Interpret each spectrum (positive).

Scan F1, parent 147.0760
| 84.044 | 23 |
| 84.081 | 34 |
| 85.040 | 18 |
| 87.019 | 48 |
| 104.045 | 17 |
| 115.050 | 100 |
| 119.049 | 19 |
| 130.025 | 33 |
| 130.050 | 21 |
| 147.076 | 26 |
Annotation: Ion C5H11N2O3+, likely [M+H]+ of C5H10N2O3; structure open. Estimated probability 0.94. Eluted at 0.4 min.
Annotated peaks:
- 147.076: precursor
- 130.050: C5H8NO3+ (loss of NH3)
- 115.050: C4H7N2O2+ (loss of CH4O)
- 87.019: C2H3N2O2+ (loss of C3H8O)
- 85.040: C3H5N2O+ (loss of C2H6O2)
- 84.044: C4H6NO+ (loss of CH5NO2)

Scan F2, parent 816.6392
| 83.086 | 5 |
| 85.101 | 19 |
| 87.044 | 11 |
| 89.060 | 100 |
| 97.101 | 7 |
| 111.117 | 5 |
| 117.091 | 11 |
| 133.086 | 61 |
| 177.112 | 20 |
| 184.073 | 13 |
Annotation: Ion C42H90NO13+, likely [M+NH4]+ of C42H86O13; structure open. Likely class: Organooxygen compounds. Estimated probability 0.97. Eluted at 7.3 min.
Annotated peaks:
- 184.073: C9H12O4+•
- 177.112: C8H17O4+
- 133.086: C6H13O3+
- 117.091: C6H13O2+
- 111.117: C8H15+
- 97.101: C7H13+
- 89.060: C4H9O2+
- 87.044: C4H7O2+
- 85.101: C6H13+
- 83.086: C6H11+
Ranked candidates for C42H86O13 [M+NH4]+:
- CCCCCCCCCCCCCCCCCCOCCOCCOCCOCCOCCOCCOCCOCCOCCOCCOCCOCCO: 30%
- other: 70%

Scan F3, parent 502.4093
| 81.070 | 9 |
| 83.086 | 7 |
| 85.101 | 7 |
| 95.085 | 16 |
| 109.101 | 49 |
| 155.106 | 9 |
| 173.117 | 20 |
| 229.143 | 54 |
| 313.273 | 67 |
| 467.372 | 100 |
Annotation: The ion is C28H56NO6+. Likely class: Glycerolipids. Estimated probability 1.00. Eluted at 7.2 min.
Annotated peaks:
- 467.372: C28H51O5+ (loss of H2O + NH3)
- 313.273: C19H37O3+
- 229.143: C12H21O4+
- 173.117: C9H17O3+
- 155.106: C9H15O2+
- 109.101: C8H13+
- 95.085: C7H11+
- 85.101: C6H13+
- 83.086: C6H11+
- 81.070: C6H9+

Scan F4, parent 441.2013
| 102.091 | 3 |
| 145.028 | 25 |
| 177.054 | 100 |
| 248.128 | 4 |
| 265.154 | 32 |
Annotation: Level 3: C24H28N2O6 | [M+H]+ | Diferuloyl putrescine or isomer | COc1cc(C=CC(=O)NCCCCNC(=O)C=Cc2ccc(O)c(OC)c2)ccc1O. Eluted at 2.9 min.
Annotated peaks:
- 265.154: C14H21N2O3+
- 248.128: C14H18NO3+
- 177.054: C10H9O3+
- 145.028: C9H5O2+

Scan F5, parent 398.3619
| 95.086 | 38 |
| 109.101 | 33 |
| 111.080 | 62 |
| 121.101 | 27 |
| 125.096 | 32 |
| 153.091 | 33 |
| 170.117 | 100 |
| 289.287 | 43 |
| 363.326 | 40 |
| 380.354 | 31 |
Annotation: Ion C24H48NO3+, likely [M+H]+ of C24H47NO3; structure open. Estimated probability 0.79. Eluted at 6.8 min.
Annotated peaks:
- 363.326: C24H43O2+ (loss of H2O + NH3)
- 289.287: C21H37+
- 170.117: C9H16NO2+
- 153.091: C9H13O2+
- 125.096: C8H13O+
- 121.101: C9H13+
- 111.080: C7H11O+
- 109.101: C8H13+
- 95.086: C7H11+

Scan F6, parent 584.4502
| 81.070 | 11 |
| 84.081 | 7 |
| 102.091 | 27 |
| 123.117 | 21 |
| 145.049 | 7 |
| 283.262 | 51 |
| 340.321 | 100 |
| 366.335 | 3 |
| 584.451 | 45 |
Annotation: Ion C33H62NO7+, likely [M+H]+ of C33H61NO7; structure open. Estimated probability 0.93. Eluted at 5.9 min.
Annotated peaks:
- 584.451: precursor
- 340.321: C21H42NO2+
- 283.262: C18H35O2+
- 145.049: C6H9O4+
- 123.117: C9H15+
- 102.091: C5H12NO+
- 84.081: C5H10N+
- 81.070: C6H9+
Ranked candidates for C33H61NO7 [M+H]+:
- CCCCCCCCCCCCCCCC(=O)OCCN1C(C)(C)CC(OC(=O)CCC(=O)OCCO)CC1(C)C (in silico): 19%
- other: 81%

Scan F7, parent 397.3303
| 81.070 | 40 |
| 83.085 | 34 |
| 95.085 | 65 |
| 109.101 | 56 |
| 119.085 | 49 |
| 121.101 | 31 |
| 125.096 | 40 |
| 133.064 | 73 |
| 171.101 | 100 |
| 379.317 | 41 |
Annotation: Level 4: C24H44O4 | [M+H]+. Eluted at 6.8 min.
Annotated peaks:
- 171.101: C9H15O3+
- 133.064: C9H9O+
- 125.096: C8H13O+
- 121.101: C9H13+
- 119.085: C9H11+
- 109.101: C8H13+
- 95.085: C7H11+
- 83.085: C6H11+
- 81.070: C6H9+

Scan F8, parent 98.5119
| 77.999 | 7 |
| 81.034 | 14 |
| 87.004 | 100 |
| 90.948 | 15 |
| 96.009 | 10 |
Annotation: Not annotated. Eluted at 0.6 min.

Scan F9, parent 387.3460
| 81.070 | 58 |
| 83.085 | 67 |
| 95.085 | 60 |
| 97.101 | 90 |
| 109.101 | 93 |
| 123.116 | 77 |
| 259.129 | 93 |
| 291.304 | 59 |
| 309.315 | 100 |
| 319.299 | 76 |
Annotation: The ion is C23H47O4+. Estimated probability 0.92. Eluted at 6.8 min.
Annotated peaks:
- 319.299: C22H39O+ (loss of CH8O3)
- 309.315: C21H41O+ (loss of C2H6O3)
- 291.304: C21H39+ (loss of C2H8O4)
- 123.116: C9H15+
- 109.101: C8H13+
- 97.101: C7H13+
- 95.085: C7H11+
- 83.085: C6H11+
- 81.070: C6H9+

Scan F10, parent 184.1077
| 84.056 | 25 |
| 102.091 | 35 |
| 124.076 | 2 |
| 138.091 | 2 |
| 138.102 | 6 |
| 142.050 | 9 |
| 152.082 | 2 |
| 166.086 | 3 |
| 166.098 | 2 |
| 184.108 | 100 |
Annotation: Ion C8H14N3O2+, likely [M+H]+ of C8H13N3O2; structure open. Estimated probability 0.72. Eluted at 0.6 min.
Annotated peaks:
- 184.108: precursor
- 166.098: C8H12N3O+ (loss of H2O)
- 152.082: C7H10N3O+ (loss of CH4O)
- 138.102: C7H12N3+ (loss of CH2O2)
- 124.076: C7H10NO+ (loss of CH4N2O)
- 102.091: C5H12NO+ (loss of C3H2N2O)
- 84.056: C3H6N3+

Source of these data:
Source: Homo sapiens
Acquired on: Q Exactive
Material: tooth powder
Extract: methanol-water (1:1)
Method: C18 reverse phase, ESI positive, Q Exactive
Clinical group: no disease reported
Study: phase2 1000 teeth
